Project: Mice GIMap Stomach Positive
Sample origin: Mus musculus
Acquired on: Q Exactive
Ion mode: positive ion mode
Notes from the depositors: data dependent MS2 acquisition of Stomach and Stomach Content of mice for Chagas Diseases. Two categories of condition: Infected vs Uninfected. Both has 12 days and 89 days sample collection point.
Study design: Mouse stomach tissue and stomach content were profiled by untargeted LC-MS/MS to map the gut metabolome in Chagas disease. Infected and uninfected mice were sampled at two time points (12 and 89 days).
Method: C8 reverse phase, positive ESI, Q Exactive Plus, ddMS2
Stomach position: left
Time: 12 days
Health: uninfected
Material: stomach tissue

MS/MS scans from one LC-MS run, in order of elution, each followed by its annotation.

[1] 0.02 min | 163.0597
69.0334 / 999 <C4H5O+ (C2H6O4 lost)>
71.0490 / 200 <C4H7O+ (C2H4O4 lost)>
73.0282 / 90 <C3H5O2+ (C3H6O3 lost)>
81.0334 / 137 <C5H5O+ (CH6O4 lost)>
83.0125 / 127
83.0489 / 135 <C5H7O+ (CH4O4 lost)>
85.0282 / 132 <C4H5O2+ (C2H6O3 lost)>
87.0439 / 90 <C4H7O2+ (C2H4O3 lost)>
99.0438 / 484 <C5H7O2+ (CH2O2 + H2O lost)>
117.0543 / 934 <C5H9O3+ (CH2O2 lost)>
Assignment: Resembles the [M+H-H2O]+ spectrum of Monomethyl glutaric acid (COC(=O)CCCC(=O)O, m/z 129.0546); the precursor differs by +H2O2. Ion formula C6H11O5+. The formula is firmer than the structure.

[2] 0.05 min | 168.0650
69.0334 / 999 <C4H5O+ (C4H5NO2 lost)>
81.0333 / 90 <C5H5O+ (C3H5NO2 lost)>
98.0598 / 139 <C5H8NO+ (C3H2O2 lost)>
109.0282 / 106 <C6H5O2+ (C2H5NO lost)>
122.0592 / 142 <C7H8NO+ (CH2O2 lost)>
126.0546 / 355 <C6H8NO2+ (C2H2O lost)>
127.0386 / 468 <C6H7O3+ (C2H3N lost)>
140.0806 / 187
150.0538 / 101 <C8H8NO2+ (H2O lost)>
168.0638 / 371 <C8H10NO3+ (precursor)>
Assignment: Ion formula C8H10NO3+; adduct and structure open. Estimated probability 0.99.

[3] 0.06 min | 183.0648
67.0542 / 633 <C5H7+>
81.0697 / 852 <C6H9+>
95.0489 / 896 <C6H7O+ (C3H4O3 lost)>
95.0853 / 538 <C7H11+ (C2O4 lost)>
109.0645 / 544 <C7H9O+ (C2H2O3 lost)>
113.9634 / 957
123.0437 / 711 <C7H7O2+ (C2H4O2 lost)>
137.0595 / 999 <C8H9O2+ (CH2O2 lost)>
165.0542 / 541 <C9H9O3+ (H2O lost)>
183.0645 / 551 <C9H11O4+ (precursor)>
Assignment: Ion formula C9H11O4+; adduct and structure open. Estimated probability 1.00.
